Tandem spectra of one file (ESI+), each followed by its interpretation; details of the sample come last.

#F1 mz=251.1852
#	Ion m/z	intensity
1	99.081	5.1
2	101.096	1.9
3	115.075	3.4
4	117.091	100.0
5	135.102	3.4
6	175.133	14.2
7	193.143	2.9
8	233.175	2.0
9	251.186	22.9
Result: The ion is C12H27O5+. Likely class: Organooxygen compounds. RT 4.7 min.
Assigned peaks: 99.081 C6H11O+ | 117.091 C6H13O2+ | 175.133 C9H19O3+ (C3H8O2 lost) | 251.186 C12H27O5+ precursor

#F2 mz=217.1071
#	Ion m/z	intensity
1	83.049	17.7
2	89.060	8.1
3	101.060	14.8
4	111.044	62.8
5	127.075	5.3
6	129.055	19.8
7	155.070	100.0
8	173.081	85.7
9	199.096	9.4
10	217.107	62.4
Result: The ion is C10H17O5+. RT 4.7 min.
Assigned peaks: 83.049 C5H7O+ | 89.060 C4H9O2+ | 101.060 C5H9O2+ | 111.044 C6H7O2+ | 127.075 C7H11O2+ (C3H6O3 lost) | 129.055 C6H9O3+ (C4H8O2 lost) | 155.070 C8H11O3+ (C2H6O2 lost) | 173.081 C8H13O4+ (C2H4O lost) | 199.096 C10H15O4+ (H2O lost) | 217.107 C10H17O5+ precursor

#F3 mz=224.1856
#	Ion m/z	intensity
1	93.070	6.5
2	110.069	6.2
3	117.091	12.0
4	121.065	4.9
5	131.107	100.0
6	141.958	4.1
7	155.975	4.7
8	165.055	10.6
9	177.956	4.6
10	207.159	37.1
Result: Likely formula C10H22O4 ([M+NH4]+, ion C10H26NO4+). Likely class: Organooxygen compounds. RT 4.8 min.
Possible structures for C10H22O4 [M+NH4]+ (probability): 19% COCC(C)OCC(C)OCC(C)O | 5% 1-[1-(2-methoxypropoxy)propan-2-yloxy]propan-2-ol, COC(C)COCC(C)OCC(C)O | 4% 3-[3-(3-methoxypropoxy)propoxy]propan-1-ol, COCCCOCCCOCCCO | 4% 1-[2-(2-methoxypropoxy)propoxy]propan-2-ol, COC(C)COC(C)COCC(C)O | 68% not listed
Assigned peaks: 93.070 C7H9+ | 117.091 C6H13O2+ | 131.107 C7H15O2+ (C3H11NO2 lost) | 207.159 C10H23O4+ (NH3 lost)

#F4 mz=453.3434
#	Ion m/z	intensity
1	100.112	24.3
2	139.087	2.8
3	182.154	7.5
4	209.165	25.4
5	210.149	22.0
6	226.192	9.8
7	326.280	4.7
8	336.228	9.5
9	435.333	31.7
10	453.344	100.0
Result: The ion is C24H45N4O4+. Likely class: Lactams. RT 4.8 min.
Assigned peaks: 100.112 C6H14N+ | 139.087 C7H11N2O+ | 182.154 C11H20NO+ | 209.165 C12H21N2O+ | 210.149 C12H20NO2+ | 226.192 C12H24N3O+ | 326.280 C18H36N3O2+ | 336.228 C18H30N3O3+ | 435.333 C24H43N4O3+ (H2O lost) | 453.344 C24H45N4O4+ precursor

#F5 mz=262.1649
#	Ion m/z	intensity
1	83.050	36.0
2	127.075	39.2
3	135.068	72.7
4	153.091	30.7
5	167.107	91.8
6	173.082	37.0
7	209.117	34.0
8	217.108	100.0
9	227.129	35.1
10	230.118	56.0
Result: The ion is C12H24NO5+. RT 4.7 min.
Assigned peaks: 83.050 C5H7O+ | 127.075 C7H11O2+ | 153.091 C9H13O2+ | 167.107 C10H15O2+ (C2H9NO3 lost) | 173.082 C8H13O4+ (C4H11NO lost) | 209.117 C12H17O3+ (2 H2O + NH3 lost) | 217.108 C10H17O5+ (C2H7N lost) | 227.129 C12H19O4+ (H2O + NH3 lost)

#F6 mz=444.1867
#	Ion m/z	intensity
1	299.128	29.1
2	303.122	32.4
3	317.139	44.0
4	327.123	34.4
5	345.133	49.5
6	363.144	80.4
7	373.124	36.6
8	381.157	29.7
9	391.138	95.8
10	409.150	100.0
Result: The ion is C20H30NO10+. RT 4.7 min.
Assigned peaks: 299.128 C18H19O4+ | 303.122 C17H19O5+ | 317.139 C18H21O5+ | 327.123 C19H19O5+ | 345.133 C19H21O6+ (CH9NO4 lost) | 363.144 C19H23O7+ (CH7NO3 lost) | 391.138 C20H23O8+ (2 H2O + NH3 lost) | 409.150 C20H25O9+ (H2O + NH3 lost)

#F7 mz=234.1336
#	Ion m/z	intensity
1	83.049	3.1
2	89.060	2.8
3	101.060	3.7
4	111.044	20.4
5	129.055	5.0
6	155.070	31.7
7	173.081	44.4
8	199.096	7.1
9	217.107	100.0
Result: The ion is C10H20NO5+. RT 4.8 min.
Assigned peaks: 111.044 C6H7O2+ | 129.055 C6H9O3+ | 155.070 C8H11O3+ (C2H9NO2 lost) | 173.081 C8H13O4+ (C2H7NO lost) | 199.096 C10H15O4+ (H2O + NH3 lost) | 217.107 C10H17O5+ (NH3 lost)

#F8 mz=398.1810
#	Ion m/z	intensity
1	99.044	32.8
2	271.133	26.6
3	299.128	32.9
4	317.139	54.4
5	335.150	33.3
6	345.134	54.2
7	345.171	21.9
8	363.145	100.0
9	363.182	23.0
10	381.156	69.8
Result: The ion is C19H28NO8+. RT 4.8 min.
Assigned peaks: 99.044 C5H7O2+ | 271.133 C17H19O3+ | 299.128 C18H19O4+ (CH9NO4 lost) | 317.139 C18H21O5+ (CH7NO3 lost) | 335.150 C18H23O6+ (CH5NO2 lost) | 345.134 C19H21O6+ (2 H2O + NH3 lost) | 363.145 C19H23O7+ (H2O + NH3 lost) | 381.156 C19H25O8+ (NH3 lost)

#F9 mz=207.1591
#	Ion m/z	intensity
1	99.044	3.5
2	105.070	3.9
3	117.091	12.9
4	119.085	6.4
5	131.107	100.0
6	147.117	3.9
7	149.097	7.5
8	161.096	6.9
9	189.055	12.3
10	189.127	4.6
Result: Likely formula C10H22O4 ([M+H]+, ion C10H23O4+). RT 4.8 min.
Assigned peaks: 117.091 C6H13O2+ (C4H10O2 lost) | 119.085 C9H11+ (CH12O4 lost) | 131.107 C7H15O2+ (C3H8O2 lost)

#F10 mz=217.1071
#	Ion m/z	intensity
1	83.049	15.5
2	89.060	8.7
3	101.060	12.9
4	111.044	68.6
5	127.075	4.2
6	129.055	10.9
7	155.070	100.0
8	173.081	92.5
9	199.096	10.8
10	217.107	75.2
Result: The ion is C10H17O5+. RT 4.8 min.
Assigned peaks: 83.049 C5H7O+ | 89.060 C4H9O2+ | 101.060 C5H9O2+ | 111.044 C6H7O2+ | 127.075 C7H11O2+ (C3H6O3 lost) | 129.055 C6H9O3+ (C4H8O2 lost) | 155.070 C8H11O3+ (C2H6O2 lost) | 173.081 C8H13O4+ (C2H4O lost) | 199.096 C10H15O4+ (H2O lost) | 217.107 C10H17O5+ precursor

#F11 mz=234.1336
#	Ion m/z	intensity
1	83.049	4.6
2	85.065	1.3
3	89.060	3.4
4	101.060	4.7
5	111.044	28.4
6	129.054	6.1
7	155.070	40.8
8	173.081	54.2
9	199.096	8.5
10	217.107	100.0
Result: The ion is C10H20NO5+. RT 4.7 min.
Assigned peaks: 83.049 C5H7O+ | 101.060 C5H9O2+ | 111.044 C6H7O2+ | 129.054 C6H9O3+ | 155.070 C8H11O3+ (C2H9NO2 lost) | 173.081 C8H13O4+ (C2H7NO lost) | 199.096 C10H15O4+ (H2O + NH3 lost) | 217.107 C10H17O5+ (NH3 lost)

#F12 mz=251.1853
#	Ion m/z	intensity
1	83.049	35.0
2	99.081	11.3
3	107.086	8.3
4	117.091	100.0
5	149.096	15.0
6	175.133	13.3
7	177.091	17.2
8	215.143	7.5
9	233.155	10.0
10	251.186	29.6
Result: Likely formula C12H26O5 ([M+H]+, ion C12H27O5+). RT 4.8 min.
Assigned peaks: 83.049 C5H7O+ | 99.081 C6H11O+ | 107.086 C8H11+ | 117.091 C6H13O2+ | 149.096 C10H13O+ | 175.133 C9H19O3+ (C3H8O2 lost) | 251.186 C12H27O5+ precursor

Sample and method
Source given for the study: environmental samples
Acquired on: Q Exactive
Setting: coral reef
Material: reef water dissolved organic matter
Title: Moorea2021 Diel PearlJam Recharge
